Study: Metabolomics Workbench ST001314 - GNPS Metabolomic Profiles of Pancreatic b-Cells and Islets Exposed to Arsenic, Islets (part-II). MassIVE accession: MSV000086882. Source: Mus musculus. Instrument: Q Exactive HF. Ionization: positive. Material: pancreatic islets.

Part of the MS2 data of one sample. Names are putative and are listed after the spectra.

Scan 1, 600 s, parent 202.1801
55.054 8 C4H7+ loss of C7H17NO2
69.070 29 C5H9+ loss of C6H15NO2
81.070 12 C6H9+ loss of C5H15NO2
83.085 42 C6H11+ loss of C5H13NO2
93.070 16 C7H9+ loss of C4H15NO2
95.086 11 C7H11+ loss of C4H13NO2
97.065 16 C6H9O+ loss of C5H15NO
97.101 11 C7H13+ loss of C4H11NO2
100.076 7
107.085 17 C8H11+ loss of C3H13NO2
109.101 11 C8H13+ loss of C3H11NO2
111.080 17 C7H11O+ loss of C4H13NO
114.091 8
121.101 14 C9H13+ loss of C2H11NO2
125.005 9
125.097 9 C8H13O+ loss of C3H11NO
149.133 100 C11H17+ loss of 2 H2O + NH3
167.143 65 C11H19O+ loss of H2O + NH3
184.169 30 C11H22NO+ loss of H2O
186.050 16
189.002 8
202.179 22 C11H24NO2+ (precursor)
Scan 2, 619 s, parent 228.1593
67.054 6 C5H7+ loss of C7H15NO3
69.070 7 C5H9+ loss of C7H13NO3
81.070 34 C6H9+ loss of C6H13NO3
91.055 7 C7H7+ loss of C5H15NO3
95.086 13 C7H11+ loss of C5H11NO3
97.065 6 C6H9O+ loss of C6H13NO2
105.070 18 C8H9+ loss of C4H13NO3
107.086 12 C8H11+ loss of C4H11NO3
119.086 17 C9H11+ loss of C3H11NO3
121.102 19 C9H13+ loss of C3H9NO3
123.117 38 C9H15+ loss of C3H7NO3
132.903 53
147.117 100 C11H15+ loss of CH7NO3
150.912 7
165.127 76 C11H17O+ loss of CH5NO2
168.925 12
182.154 100 C11H20NO+ loss of CH2O2
185.928 6
186.935 8
193.124 8
203.939 15
210.149 44 C12H20NO2+ loss of H2O
Scan 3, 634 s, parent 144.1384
56.965 1
57.070 7 C4H9+ loss of C4H9NO
71.049 1
74.060 6 C3H8NO+ loss of C5H10
83.049 1
83.085 1
84.960 23
86.060 1
88.076 24 C4H10NO+ loss of C4H8
97.101 1
98.986 2
100.075 1
102.091 8 C5H12NO+ loss of C3H6
102.970 3
116.999 3
118.954 2
120.979 1
135.008 2
144.138 100 C8H18NO+ (precursor)
Scan 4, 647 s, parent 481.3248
252.156 100 C12H23NNaO3+
270.153 7
415.508 7
463.036 5
Scan 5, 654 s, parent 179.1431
67.054 6 C5H7+ loss of C7H12O
79.054 6 C6H7+ loss of C6H12O
81.070 22 C6H9+ loss of C6H10O
84.960 9
90.948 5
91.054 6 C7H7+ loss of C5H12O
93.070 9 C7H9+ loss of C5H10O
95.085 19 C7H11+ loss of C5H8O
97.065 11 C6H9O+ loss of C6H10
104.963 5
105.070 9 C8H9+ loss of C4H10O
107.086 6 C8H11+ loss of C4H8O
119.018 6
119.086 18 C9H11+ loss of C3H8O
121.101 8 C9H13+ loss of C3H6O
123.080 5 C8H11O+ loss of C4H8
132.957 13
133.101 17 C10H13+ loss of C2H6O
135.117 16 C10H15+ loss of C2H4O
150.969 6
161.132 58 C12H17+ loss of H2O
179.143 100 C12H19O+ (precursor)
Scan 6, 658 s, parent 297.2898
58.065 18 C3H8N+
81.070 3 C6H9+
84.081 37 C5H10N+
84.959 2
123.117 33 C9H15+ loss of C9H22N2O
124.120 1
140.143 1
158.154 5 C9H20NO+ loss of C9H17N
224.201 20 C14H26NO+ loss of C4H11N
225.205 2
237.909 1
250.110 1
250.899 1
252.126 5
268.120 1
268.915 1
269.916 1
270.137 30
280.263 12 C18H34NO+ loss of NH3
284.154 1
288.148 7
297.290 100 C18H37N2O+ (precursor)
Scan 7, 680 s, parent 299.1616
55.055 15 C4H7+
57.070 38 C4H9+
59.049 4 C3H7O+
83.086 19 C6H11+
84.960 11
98.984 11 H4O4P+
101.096 46 C6H13O+ loss of C6H15O5P
116.857 3
125.000 3
143.010 12 C2H8O5P+ loss of C10H20O
150.138 3
178.894 4
199.073 100 C6H16O5P+ loss of C6H12O
232.077 3
240.912 3
252.896 5
253.918 4
257.071 6
267.090 6
270.909 7
299.165 52
Scan 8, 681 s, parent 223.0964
84.960 4
145.967 6
149.023 100 C8H5O3+ loss of C4H10O
150.026 3
159.982 2
163.028 2
163.976 6
177.054 32 C10H9O3+ loss of C2H6O
177.962 5
177.994 3
191.023 3
191.103 2
Scan 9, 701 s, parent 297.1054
105.070 14 C8H9+ loss of C9H8N2OS
133.065 7 C9H9O+ loss of C8H8N2S
165.048 100 C8H9N2S+ loss of C9H8O
165.071 2
297.103 31 C17H17N2OS+ (precursor)
Scan 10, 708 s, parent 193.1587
72.937 10
81.070 15 C6H9+ loss of C7H12O
93.070 12 C7H9+ loss of C6H12O
95.085 24 C7H11+ loss of C6H10O
103.939 18
107.086 11 C8H11+ loss of C5H10O
109.101 15 C8H13+ loss of C5H8O
119.086 17 C9H11+ loss of C4H10O
121.950 9
132.956 27
133.101 21 C10H13+ loss of C3H8O
146.971 9
147.012 24
147.117 13 C11H15+ loss of C2H6O
147.965 27
149.132 15 C11H17+ loss of C2H4O
150.968 13
164.978 11
165.976 14
175.148 68 C13H19+ loss of H2O
178.965 14
193.159 100 C13H21O+ (precursor)
Scan 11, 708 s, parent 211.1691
55.054 15 C4H7+ loss of C9H16O2
67.054 19 C5H7+ loss of C8H16O2
69.070 25 C5H9+ loss of C8H14O2
81.070 33 C6H9+ loss of C7H14O2
83.085 30 C6H11+ loss of C7H12O2
93.070 17 C7H9+ loss of C6H14O2
95.085 68 C7H11+ loss of C6H12O2
97.065 21 C6H9O+ loss of C7H14O
97.101 25 C7H13+ loss of C6H10O2
105.070 13 C8H9+ loss of C5H14O2
107.085 13 C8H11+ loss of C5H12O2
109.101 52 C8H13+ loss of C5H10O2
111.080 12 C7H11O+ loss of C6H12O
119.085 29
133.101 33 C10H13+ loss of C3H10O2
137.095 14 C9H13O+ loss of C4H10O
147.117 19 C11H15+ loss of C2H8O2
149.133 16 C11H17+ loss of C2H6O2
151.148 18 C11H19+ loss of C2H4O2
175.148 100 C13H19+ loss of 2 H2O
193.158 48 C13H21O+ loss of H2O
211.168 57 C13H23O2+ (precursor)
Scan 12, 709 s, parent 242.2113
55.055 12 C4H7+ loss of C10H21NO2
67.054 21 C5H7+ loss of C9H21NO2
69.070 15 C5H9+ loss of C9H19NO2
81.070 35 C6H9+ loss of C8H19NO2
83.085 33 C6H11+ loss of C8H17NO2
93.070 11 C7H9+ loss of C7H19NO2
95.085 89 C7H11+ loss of C7H17NO2
97.101 24 C7H13+ loss of C7H15NO2
109.101 61 C8H13+ loss of C6H15NO2
111.080 12 C7H11O+ loss of C7H17NO
119.085 19 C9H11+ loss of C5H17NO2
133.101 22 C10H13+ loss of C4H15NO2
147.117 13 C11H15+ loss of C3H13NO2
151.147 11 C11H19+ loss of C3H9NO2
175.148 83 C13H19+ loss of CH9NO2
183.912 43
193.159 35 C13H21O+ loss of CH7NO
201.922 26
210.185 15 C13H24NO+ loss of CH4O
211.168 10
227.938 21
242.211 100 C14H28NO2+ (precursor)
Scan 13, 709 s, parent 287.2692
60.081 100 C3H10N+
84.960 23
212.948 9
230.963 6
240.929 7
241.933 10
249.144 4
255.096 6
258.880 4
272.952 5
273.108 13
Scan 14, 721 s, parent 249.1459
60.081 1
84.960 3
156.890 2
161.096 2
174.901 4
190.126 2
192.910 4
202.895 6
203.022 4
204.987 3
210.922 2
216.862 4
217.073 2
217.120 55 C12H18NaO2+ loss of CH4O
218.123 2
220.906 17
221.033 3
231.175 4
234.918 2
235.004 2
238.917 3
249.146 100 C13H22NaO3+ (precursor)
Scan 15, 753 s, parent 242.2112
55.055 19 C4H7+ loss of C10H21NO2
67.054 31 C5H7+ loss of C9H21NO2
69.070 32 C5H9+ loss of C9H19NO2
81.070 53 C6H9+ loss of C8H19NO2
83.086 45 C6H11+ loss of C8H17NO2
95.086 100 C7H11+ loss of C7H17NO2
97.101 67 C7H13+ loss of C7H15NO2
107.086 17 C8H11+ loss of C6H17NO2
109.101 64 C8H13+ loss of C6H15NO2
111.117 21 C8H15+ loss of C6H13NO2
121.101 17 C9H13+ loss of C5H15NO2
123.117 41 C9H15+ loss of C5H13NO2
125.096 22 C8H13O+ loss of C6H15NO
133.101 28 C10H13+ loss of C4H15NO2
147.117 20 C11H15+ loss of C3H13NO2
151.112 17
183.912 34
189.164 100 C14H21+ loss of 2 H2O + NH3
201.923 20
207.174 56 C14H23O+ loss of H2O + NH3
225.184 22 C14H25O2+ loss of NH3
242.210 41 C14H28NO2+ (precursor)
Scan 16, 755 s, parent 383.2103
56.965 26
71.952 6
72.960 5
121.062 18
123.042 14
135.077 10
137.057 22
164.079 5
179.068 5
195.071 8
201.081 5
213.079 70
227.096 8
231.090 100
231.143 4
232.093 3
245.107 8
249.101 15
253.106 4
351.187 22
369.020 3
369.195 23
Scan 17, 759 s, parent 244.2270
69.070 49 C5H9+ loss of C9H21NO2
71.085 20 C5H11+ loss of C9H19NO2
83.086 38 C6H11+ loss of C8H19NO2
84.959 23
95.085 32 C7H11+ loss of C7H19NO2
97.064 20 C6H9O+ loss of C8H21NO
97.101 42 C7H13+ loss of C7H17NO2
109.102 33 C8H13+ loss of C6H17NO2
111.080 22 C7H11O+ loss of C7H19NO
111.116 21 C8H15+ loss of C6H15NO2
121.100 34 C9H13+ loss of C5H17NO2
125.096 27 C8H13O+ loss of C6H17NO
135.118 52
139.111 28
149.133 24 C11H17+ loss of C3H13NO2
157.096 66
191.179 100 C14H23+ loss of 2 H2O + NH3
198.982 28
209.189 81 C14H25O+ loss of H2O + NH3
226.171 34
226.222 49
231.045 30
Scan 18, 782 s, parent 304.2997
58.065 7 C3H8N+
76.079 1
84.959 3
90.976 2
91.054 29 C7H7+
92.057 1
191.003 1
202.999 1
212.237 18 C14H30N+ loss of C7H8
213.244 1
214.904 1
220.888 1
258.898 1
304.299 100 C21H38N+ (precursor)
Scan 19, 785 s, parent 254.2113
67.054 5 C5H7+ loss of C10H21NO2
69.070 10 C5H9+ loss of C10H19NO2
81.070 9 C6H9+ loss of C9H19NO2
83.085 9 C6H11+ loss of C9H17NO2
95.085 17 C7H11+ loss of C8H17NO2
97.101 6 C7H13+ loss of C8H15NO2
107.085 5 C8H11+ loss of C7H17NO2
109.101 16 C8H13+ loss of C7H15NO2
121.101 10 C9H13+ loss of C6H15NO2
124.112 6 C8H14N+ loss of C7H14O2
135.117 10 C10H15+ loss of C5H13NO2
138.128 8 C9H16N+ loss of C6H12O2
152.143 9 C10H18N+ loss of C5H10O2
166.159 6 C11H20N+ loss of C4H8O2
191.179 10 C14H23+ loss of CH5NO2
198.121 7
208.206 25 C14H26N+ loss of CH2O2
209.188 7
218.192 5
226.216 8 C14H28NO+ loss of CO
236.201 7 C15H26NO+ loss of H2O
254.211 100 C15H28NO2+ (precursor)
Scan 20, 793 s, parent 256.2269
55.055 23 C4H7+
67.054 34 C5H7+ loss of C10H23NO2
69.070 59 C5H9+ loss of C10H21NO2
81.070 73 C6H9+ loss of C9H21NO2
83.086 52 C6H11+ loss of C9H19NO2
95.086 100 C7H11+ loss of C8H19NO2
97.101 79 C7H13+ loss of C8H17NO2
109.101 60 C8H13+ loss of C7H17NO2
111.117 40 C8H15+ loss of C7H15NO2
121.101 48 C9H13+ loss of C6H17NO2
123.117 34 C9H15+ loss of C6H15NO2
125.096 16 C8H13O+ loss of C7H17NO
133.101 25 C10H13+ loss of C5H17NO2
135.117 17 C10H15+ loss of C5H15NO2
137.132 23 C10H17+ loss of C5H13NO2
139.112 27 C9H15O+ loss of C6H15NO
147.117 25
151.112 16
165.127 16
203.179 84 C15H23+ loss of 2 H2O + NH3
221.189 63 C15H25O+ loss of H2O + NH3
239.200 19 C15H27O2+ loss of NH3
Scan 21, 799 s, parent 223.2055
57.070 3 C4H9+ loss of C11H18O
59.049 5 C3H7O+ loss of C12H20
69.070 2 C5H9+ loss of C10H18O
73.065 15 C4H9O+ loss of C11H18
83.085 4 C6H11+ loss of C9H16O
93.070 4 C7H9+ loss of C8H18O
95.086 3 C7H11+ loss of C8H16O
107.085 11 C8H11+ loss of C7H16O
109.101 2 C8H13+ loss of C7H14O
111.080 7 C7H11O+ loss of C8H16
115.112 3 C7H15O+ loss of C8H12
121.101 9 C9H13+ loss of C6H14O
125.096 5 C8H13O+ loss of C7H14
135.117 36 C10H15+ loss of C5H12O
137.133 2 C10H17+ loss of C5H10O
139.112 8 C9H15O+ loss of C6H12
145.966 2
149.133 4 C11H17+ loss of C4H10O
167.143 22 C11H19O+ loss of C4H8
181.158 9 C12H21O+ loss of C3H6
191.179 9 C14H23+ loss of CH4O
223.205 100 C15H27O+ (precursor)
Scan 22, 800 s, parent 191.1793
57.070 2
69.070 4
83.085 11 C6H11+ loss of C8H12
93.070 6 C7H9+ loss of C7H14
95.049 2
95.085 2
107.085 15 C8H11+ loss of C6H12
109.101 3
119.085 7 C9H11+ loss of C5H12
121.101 22 C9H13+ loss of C5H10
133.101 2
135.117 100 C10H15+ loss of C4H8
136.120 6
145.966 8
149.132 11 C11H17+ loss of C3H6
159.020 5
163.977 9
181.987 2
191.180 38 C14H23+ (precursor)
Scan 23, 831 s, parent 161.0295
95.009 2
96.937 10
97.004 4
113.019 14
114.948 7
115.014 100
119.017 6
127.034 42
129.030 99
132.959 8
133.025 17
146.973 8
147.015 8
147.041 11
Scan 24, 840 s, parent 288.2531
57.070 2
70.065 7 C4H8N+
84.959 2
88.076 50 C4H10NO+
90.977 25
95.085 3
106.086 100 C4H12NO2+ loss of C12H22O
220.935 13
227.200 26 C14H27O2+ loss of C2H7NO
229.111 4
242.929 10
247.122 10
257.160 3
260.940 2
261.141 4
265.131 3
270.242 4
275.167 3
279.147 3
288.253 32 C16H34NO3+ (precursor)
Scan 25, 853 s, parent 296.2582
60.081 23
67.054 18 C5H7+
81.070 35 C6H9+
83.085 7 C6H11+
84.960 8
95.085 51 C7H11+
99.080 10 C6H11O+ loss of C12H23NO
109.101 27 C8H13+ loss of C10H21NO2
111.080 12 C7H11O+ loss of C11H23NO
121.100 9 C9H13+ loss of C9H21NO2
123.116 15 C9H15+ loss of C9H19NO2
135.117 7 C10H15+ loss of C8H19NO2
147.117 9 C11H15+ loss of C7H19NO2
149.132 7 C11H17+ loss of C7H17NO2
250.900 7
261.220 10 C18H29O+ loss of H2O + NH3
266.998 12
268.910 8
279.231 100 C18H31O2+ loss of NH3
280.234 9
281.051 23
283.030 38

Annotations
1 (202.1801): Ion formula C11H24NO2+; adduct and structure open.
2 (228.1593): Ion formula C12H22NO3+; adduct and structure open. Estimated probability 1.00.
3 (144.1384): C8H18NO+; most likely C8H17NO as [M+H]+. No structure assigned. Class: Fatty Acyls.
Structure candidates for C8H17NO [M+H]+, most likely first: Octanamide, CCCCCCCC(N)=O, p=0.50; 4-ethylhexanamide, CCC(CC)CCC(N)=O, p=0.03; other, p=0.47
4 (481.3248): C24H46N2NaO6+; most likely C12H23NO3 as [2M+Na]+. No structure assigned. Class: Fatty Acyls. Another ion of the same compound would help confirm this. Estimated probability 0.91.
5 (179.1431): Ion formula C12H19O+; adduct and structure open. Possibly formed in the source. Estimated probability 1.00.
6 (297.2898): C18H37N2O+; most likely C18H36N2O as [M+H]+. No structure assigned. Class: Fatty Acyls. Estimated probability 0.99.
Structure candidates for C18H36N2O [M+H]+, most likely first: N-(2,2,6,6-tetramethylpiperidin-4-yl)nonanamide, CCCCCCCCC(=O)NC1CC(C)(C)NC(C)(C)C1, p=0.46; other, p=0.54
7 (299.1616): [M+H]+ of Bis(2-butoxyethyl) hydrogen phosphate (C12H27O6P); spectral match. CCCCOCCOP(=O)(O)OCCOCCCC
8 (223.0964): C12H15O4+; most likely C12H14O4 as [M+H]+. No structure assigned. Estimated probability 0.94.
Structure candidates for C12H14O4 [M+H]+, most likely first: Diethyl phthalate, CCOC(=O)c1ccccc1C(=O)OCC, p=0.43; Monobutyl phthalate, CCCCOC(=O)c1ccccc1C(=O)O, p=0.05; other, p=0.52
9 (297.1054): Best ion formula, uncertain: C17H17N2OS+.
10 (193.1587): Ion formula C13H21O+; adduct and structure open.
11 (211.1691): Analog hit: 12-Hydroxy lauric acid | O=C(O)CCCCCCCCCCCO | [M+H-H2O]+ | delta +12.0000 | +C. Ion formula C13H23O2+. The formula is firmer than the structure.
12 (242.2113): Ion formula C14H28NO2+; adduct and structure open.
13 (287.2692): Ion formula C16H35N2O2+; adduct and structure open.
Structure candidates for C16H35N2O2 [M]+, most likely first: C[N+](C)(C)CCCCCCCCCCC(=O)NCCO (in silico), p=0.10; other, p=0.90
14 (249.1459): Ion formula C13H22NaO3+; adduct and structure open. Another ion of the same compound would help confirm this.
15 (242.2112): Ion formula C14H28NO2+; adduct and structure open. Estimated probability 1.00.
16 (383.2103): No annotation.
17 (244.2270): Ion formula C14H30NO2+; adduct and structure open.
Structure candidates for C14H29NO2 [M+H]+, most likely first: 3-hydroxytetradecanamide, CCCCCCCCCCCC(O)CC(N)=O, p=0.20; other, p=0.80
18 (304.2997): Benzododecinium, CCCCCCCCCCCC[N+](C)(C)Cc1ccccc1 or a close isomer (C21H38N, [M]+). Class: Benzene and substituted derivatives. Estimated probability 0.95.
Structure candidates for C21H38N [M]+, most likely first: Benzododecinium, CCCCCCCCCCCC[N+](C)(C)Cc1ccccc1, p=0.95; other, p=0.05
19 (254.2113): Ion formula C15H28NO2+; adduct and structure open.
20 (256.2269): Ion formula C15H30NO2+; adduct and structure open.
21 (223.2055): Ion formula C15H27O+; adduct and structure open. Estimated probability 1.00.
22 (191.1793): Ion formula C14H23+; adduct and structure open. Estimated probability 1.00.
Structure candidates for C14H24O [M+H-H2O]+, most likely first: CC(C)=CC1(O)C2(C)CCC(C2)C1(C)C, p=0.04; 2-methyl-4-(2,6,6-trimethylcyclohexen-1-yl)but-3-en-2-ol, CC1=C(C=CC(C)(C)O)C(C)(C)CCC1, p=0.04; 1,2,3,3,5,6-hexamethylbicyclo[2.2.2]oct-5-en-2-ol, CC1=C(C)C2(C)CCC1C(C)(C)C2(C)O, p=0.03; other, p=0.89
23 (161.0295): No confident match or formula.
24 (288.2531): Lauryl diethanolamide, CCCCCCCCCCCC(=O)N(CCO)CCO or a close isomer (C16H33NO3, [M+H]+). Class: Fatty Acyls. Estimated probability 0.92.
Structure candidates for C16H33NO3 [M+H]+, most likely first: Lauryl diethanolamide, CCCCCCCCCCCC(=O)N(CCO)CCO, p=0.92; other, p=0.08
25 (296.2582): Ion formula C18H34NO2+; adduct and structure open.
